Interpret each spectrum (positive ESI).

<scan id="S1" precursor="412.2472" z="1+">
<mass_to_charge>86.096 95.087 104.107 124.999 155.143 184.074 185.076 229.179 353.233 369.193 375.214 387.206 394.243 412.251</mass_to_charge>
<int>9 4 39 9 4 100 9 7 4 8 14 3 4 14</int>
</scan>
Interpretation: Level 3: LPC 10:0 | C18H38NO7P | [M+H]+. The spectrum gives chain length, not branching or attachment site. It comes off at 312 s.
Fragment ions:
  229.179 C13H25O3+
  184.074 C5H15NO4P+
  124.999 C2H6O4P+
  104.107 C5H14NO+
  86.096 C5H12N+

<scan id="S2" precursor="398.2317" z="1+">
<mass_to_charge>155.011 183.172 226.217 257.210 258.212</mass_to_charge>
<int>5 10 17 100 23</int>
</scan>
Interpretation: [M+H]+ of LPE 12:0, C17H36NO7P (rule-based lipid annotation). It comes off at 347 s.
Fragment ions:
  257.210 C15H29O3+
  226.217 C14H28NO+

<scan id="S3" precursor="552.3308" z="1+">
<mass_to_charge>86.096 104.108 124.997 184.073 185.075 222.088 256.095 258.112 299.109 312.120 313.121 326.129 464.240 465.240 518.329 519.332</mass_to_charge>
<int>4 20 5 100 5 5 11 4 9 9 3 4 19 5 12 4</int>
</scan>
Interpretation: Likely formula C26H50NO9P ([M+H]+, ion C26H51NO9P+). Class: Glycerophospholipids. It comes off at 358 s.
Fragment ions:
  464.240 C21H39NO8P+
  312.120 C11H23NO7P+
  258.112 C15H16NO3+
  256.095 C8H19NO6P+
  222.088 C8H17NO4P+
  184.073 C5H15NO4P+
  104.108 C5H14NO+
  86.096 C5H12N+

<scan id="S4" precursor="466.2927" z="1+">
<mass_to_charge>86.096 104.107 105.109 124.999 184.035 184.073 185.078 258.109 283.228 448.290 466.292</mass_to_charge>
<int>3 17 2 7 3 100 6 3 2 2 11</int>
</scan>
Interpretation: [M+H]+ of LPC 14:1, C22H44NO7P (rule-based lipid annotation). It comes off at 366 s.
Fragment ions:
  466.292 precursor
  184.073 C5H15NO4P+
  124.999 C2H6O4P+
  104.107 C5H14NO+

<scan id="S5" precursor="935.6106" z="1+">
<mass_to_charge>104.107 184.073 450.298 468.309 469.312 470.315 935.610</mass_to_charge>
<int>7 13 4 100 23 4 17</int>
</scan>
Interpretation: Ion formula C44H93N2O14P2+; adduct and structure open. Class: Glycerophospholipids. It comes off at 385 s.
Fragment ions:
  935.610 precursor
  184.073 C5H15NO4P+
  104.107 C5H14NO+

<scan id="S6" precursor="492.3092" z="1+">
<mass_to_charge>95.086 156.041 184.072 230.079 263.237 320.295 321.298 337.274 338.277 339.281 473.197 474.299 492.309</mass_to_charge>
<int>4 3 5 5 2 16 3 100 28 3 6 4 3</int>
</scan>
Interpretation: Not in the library, but it fragments like LPE 18:2 offset by +14.0157 = +CH2. That gives C24H46NO7P ([M+H]+). The link is tentative. It comes off at 406 s.
Fragment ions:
  492.309 precursor
  337.274 C21H37O3+
  320.295 C21H38NO+
  263.237 C18H31O+
  230.079 C6H17NO6P+
  184.072 C5H15NO4P+

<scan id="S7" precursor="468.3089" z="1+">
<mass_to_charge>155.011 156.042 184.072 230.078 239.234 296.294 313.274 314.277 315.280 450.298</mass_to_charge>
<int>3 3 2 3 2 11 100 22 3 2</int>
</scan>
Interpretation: Ion formula C22H47NO7P+; adduct and structure open. Class: Glycerophospholipids. It comes off at 419 s.
Fragment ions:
  313.274 C19H37O3+
  296.294 C19H38NO+

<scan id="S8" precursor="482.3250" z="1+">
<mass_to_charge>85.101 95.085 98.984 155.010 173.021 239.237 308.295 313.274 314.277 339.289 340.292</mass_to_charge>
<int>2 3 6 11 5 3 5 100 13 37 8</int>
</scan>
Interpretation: Ion formula C23H49NO7P+; adduct and structure open. Class: Glycerophospholipids. It comes off at 427 s.
Fragment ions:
  339.289 C21H39O3+
  313.274 C19H37O3+
  308.295 C20H38NO+
  173.021 C3H10O6P+
  155.010 C3H8O5P+
  98.984 H4O4P+

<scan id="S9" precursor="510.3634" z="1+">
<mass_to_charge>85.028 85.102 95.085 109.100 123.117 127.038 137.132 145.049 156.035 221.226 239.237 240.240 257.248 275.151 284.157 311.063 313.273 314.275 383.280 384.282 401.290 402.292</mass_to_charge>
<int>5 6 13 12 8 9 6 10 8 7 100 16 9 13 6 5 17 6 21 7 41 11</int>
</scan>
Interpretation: Likely formula C25H48O9 ([M+NH4]+, ion C25H52NO9+). It comes off at 446 s.
Chance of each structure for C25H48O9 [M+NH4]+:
  26% CCCCCCCCCCCCCCCC(=O)OCC1OC(OCC(O)CO)C(O)C(O)C1O
  5% CCCCCCCCCCCCCCCC(=O)OCC1OC(OC(CO)CO)C(O)C(O)C1O (in silico)
  69% something else
Fragment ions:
  401.290 C22H41O6+
  383.280 C22H39O5+
  313.273 C19H37O3+
  275.151 C16H21NO3+•
  239.237 C16H31O+
  221.226 C16H29+
  145.049 C6H9O4+
  137.132 C10H17+
  127.038 C6H7O3+
  123.117 C9H15+
  109.100 C8H13+
  95.085 C7H11+
  85.028 C4H5O2+

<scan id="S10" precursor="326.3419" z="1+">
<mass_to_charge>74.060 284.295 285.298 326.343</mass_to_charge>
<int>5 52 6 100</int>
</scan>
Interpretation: Ion formula C21H44NO+; adduct and structure open. It comes off at 590 s.
Chance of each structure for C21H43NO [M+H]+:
  22% 16-methyl-N-propan-2-ylheptadecanamide, CC(C)CCCCCCCCCCCCCCC(=O)NC(C)C
  9% N-propan-2-yloctadecanamide, CCCCCCCCCCCCCCCCCC(=O)NC(C)C
  69% something else
Fragment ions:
  326.343 precursor
  284.295 C18H38NO+
  74.060 C3H8NO+

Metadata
Source given for the study: food metagenome
Acquired on: maXis
Study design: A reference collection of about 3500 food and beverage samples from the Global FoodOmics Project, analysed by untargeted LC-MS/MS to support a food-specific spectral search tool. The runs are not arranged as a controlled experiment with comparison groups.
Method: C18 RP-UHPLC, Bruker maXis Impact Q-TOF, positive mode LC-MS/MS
Extract: ethanol
Material: food and beverage
Data set: Global Foodomics dataset 3500
Tags: food
Repository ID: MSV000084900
